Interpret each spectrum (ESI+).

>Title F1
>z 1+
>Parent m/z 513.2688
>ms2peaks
m/z 81.070, relInt 3
m/z 195.099, relInt 12, assignment C9H16NaO3+
m/z 321.054, relInt 3
m/z 351.215, relInt 83, assignment C18H32NaO5+ loss of C6H10O5
m/z 357.152, relInt 5, assignment C15H26NaO8+ loss of C9H16O2
m/z 513.268, relInt 100, assignment precursor
Call: Likely formula C24H42O10 ([M+Na]+, ion C24H42NaO10+). Confidence 0.98. Observed at 9.7 min.

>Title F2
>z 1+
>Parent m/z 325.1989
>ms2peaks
m/z 72.081, relInt 6
m/z 81.070, relInt 9, assignment C6H9+
m/z 85.029, relInt 5, assignment C4H5O2+
m/z 93.070, relInt 7, assignment C7H9+
m/z 95.086, relInt 7, assignment C7H11+
m/z 97.029, relInt 41, assignment C5H5O2+
m/z 107.086, relInt 5, assignment C8H11+
m/z 109.101, relInt 5, assignment C8H13+
m/z 135.044, relInt 5, assignment C8H7O2+ loss of C8H23NaO3
m/z 163.039, relInt 35
m/z 222.113, relInt 5
m/z 307.284, relInt 5
m/z 308.286, relInt 5
m/z 325.199, relInt 100, assignment precursor
Call: Likely formula C16H30O5 ([M+Na]+, ion C16H30NaO5+). Confidence 0.97. Observed at 9.7 min.

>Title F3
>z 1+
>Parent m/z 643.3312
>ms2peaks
m/z 185.042, relInt 6, assignment C6H10NaO5+
m/z 201.037, relInt 9, assignment C6H10NaO6+
m/z 203.053, relInt 100, assignment C6H12NaO6+
m/z 301.214, relInt 8, assignment C18H30NaO2+
m/z 463.267, relInt 7, assignment C24H40NaO7+ loss of C6H12O6
m/z 465.282, relInt 11, assignment C24H42NaO7+ loss of C6H10O6
m/z 481.278, relInt 46, assignment C24H42NaO8+ loss of C6H10O5
m/z 643.332, relInt 84, assignment precursor
Call: Likely formula C30H52O13 ([M+Na]+, ion C30H52NaO13+). Confidence 0.97. Observed at 9.8 min.
Ranked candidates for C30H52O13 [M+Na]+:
- CCCCCC=CCC=CCCCCCCCC(=O)OC1(OC2(CO)OC(CO)C(O)C2O)OC(CO)C(O)C(O)C1O (0.17)
- other (0.83)

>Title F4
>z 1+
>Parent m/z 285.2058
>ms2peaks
m/z 71.086, relInt 52, assignment C5H11+
m/z 79.054, relInt 38, assignment C6H7+
m/z 81.070, relInt 18, assignment C6H9+
m/z 91.054, relInt 32, assignment C7H7+ loss of C9H22O4
m/z 95.086, relInt 25, assignment C7H11+ loss of C9H18O4
m/z 99.081, relInt 55, assignment C6H11O+ loss of C10H18O3
m/z 107.086, relInt 100, assignment C8H11+ loss of C8H18O4
m/z 119.086, relInt 31, assignment C9H11+ loss of C7H18O4
m/z 127.112, relInt 20, assignment C8H15O+ loss of C8H14O3
m/z 133.101, relInt 33, assignment C10H13+ loss of C6H16O4
m/z 141.128, relInt 29, assignment C9H17O+ loss of C7H12O3
m/z 203.180, relInt 72, assignment C15H23+ loss of CH6O4
m/z 249.185, relInt 27, assignment C16H25O2+ loss of 2 H2O
m/z 267.123, relInt 31
Call: Likely formula C16H28O4 ([M+H]+, ion C16H29O4+). Confidence 0.81. Observed at 9.8 min.

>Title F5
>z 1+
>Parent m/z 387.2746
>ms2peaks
m/z 71.086, relInt 25, assignment C5H11+
m/z 79.055, relInt 19, assignment C6H7+
m/z 81.070, relInt 28, assignment C6H9+
m/z 93.070, relInt 22, assignment C7H9+
m/z 95.086, relInt 19, assignment C7H11+
m/z 97.101, relInt 18, assignment C7H13+
m/z 99.081, relInt 27, assignment C6H11O+
m/z 107.086, relInt 24, assignment C8H11+
m/z 109.101, relInt 20, assignment C8H13+
m/z 125.096, relInt 19, assignment C8H13O+
m/z 141.128, relInt 46, assignment C9H17O+
m/z 189.112, relInt 21, assignment C9H17O4+ loss of C12H22O2
m/z 277.216, relInt 67, assignment C18H29O2+ loss of C3H10O4
m/z 295.227, relInt 100, assignment C18H31O3+ loss of C3H8O3
Call: Likely formula C21H38O6 ([M+H]+, ion C21H39O6+). Confidence 0.93. Observed at 9.9 min.

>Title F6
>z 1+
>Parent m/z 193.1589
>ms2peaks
m/z 79.055, relInt 51, assignment C6H7+ loss of C7H14O
m/z 81.070, relInt 13, assignment C6H9+ loss of C7H12O
m/z 91.054, relInt 12, assignment C7H7+ loss of C6H14O
m/z 93.070, relInt 24, assignment C7H9+ loss of C6H12O
m/z 95.086, relInt 15, assignment C7H11+ loss of C6H10O
m/z 105.070, relInt 19, assignment C8H9+ loss of C5H12O
m/z 107.086, relInt 37, assignment C8H11+ loss of C5H10O
m/z 119.086, relInt 32, assignment C9H11+ loss of C4H10O
m/z 123.081, relInt 14, assignment C8H11O+ loss of C5H10
m/z 133.101, relInt 42, assignment C10H13+ loss of C3H8O
m/z 135.117, relInt 100, assignment C10H15+ loss of C3H6O
m/z 137.096, relInt 18, assignment C9H13O+ loss of C4H8
m/z 175.148, relInt 54, assignment C13H19+ loss of H2O
m/z 193.159, relInt 69, assignment precursor
Call: Level 3: related to the [M+H-2H2O]+ ion of Dihydrojasmonic Acid, CCCCCC1C(=O)CCC1CC(=O)O, with +CH4 (+16.0313 Da). Ion formula C13H21O+. The formula is firmer than the structure. Observed at 9.9 min.

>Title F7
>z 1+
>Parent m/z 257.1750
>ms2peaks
m/z 71.086, relInt 20, assignment C5H11+ loss of C9H14O4
m/z 79.055, relInt 34, assignment C6H7+ loss of C8H18O4
m/z 81.070, relInt 17, assignment C6H9+ loss of C8H16O4
m/z 95.086, relInt 29, assignment C7H11+ loss of C7H14O4
m/z 97.065, relInt 31, assignment C6H9O+ loss of C8H16O3
m/z 99.081, relInt 21, assignment C6H11O+ loss of C8H14O3
m/z 109.101, relInt 21, assignment C8H13+ loss of C6H12O4
m/z 113.060, relInt 22, assignment C6H9O2+ loss of C8H16O2
m/z 119.086, relInt 17, assignment C9H11+ loss of C5H14O4
m/z 123.080, relInt 17, assignment C8H11O+ loss of C6H14O3
m/z 137.096, relInt 17, assignment C9H13O+ loss of C5H12O3
m/z 193.159, relInt 100, assignment C13H21O+ loss of CH2O2 + H2O
m/z 221.154, relInt 63, assignment C14H21O2+ loss of 2 H2O
m/z 239.162, relInt 23
Call: Likely formula C14H24O4 ([M+H]+, ion C14H25O4+). Confidence 0.90. Observed at 9.9 min.

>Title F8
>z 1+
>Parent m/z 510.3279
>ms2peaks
m/z 81.070, relInt 10, assignment C6H9+
m/z 109.101, relInt 40, assignment C8H13+
m/z 127.112, relInt 13, assignment C8H15O+
m/z 136.062, relInt 56
m/z 155.107, relInt 27, assignment C9H15O2+
m/z 159.138, relInt 7, assignment C9H19O2+
m/z 169.122, relInt 8, assignment C10H17O2+
m/z 173.118, relInt 100, assignment C9H17O3+
m/z 178.073, relInt 8
m/z 277.216, relInt 5, assignment C18H29O2+
m/z 295.227, relInt 10
m/z 298.114, relInt 28, assignment C10H20NO9+
m/z 348.072, relInt 7
m/z 447.348, relInt 6
Call: Composition C24H48NO10+; not identified further. Confidence 0.99. Observed at 10.1 min.

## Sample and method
Study organism: Solanum lycopersicum
Mass spectrometer: Q Exactive
Preparation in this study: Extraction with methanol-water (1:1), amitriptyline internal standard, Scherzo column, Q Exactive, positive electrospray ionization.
Run details: extract: methanol-water (1:1); method: Scherzo column, positive ESI, Q Exactive
Project: Tomato Endophyte Positive Mode
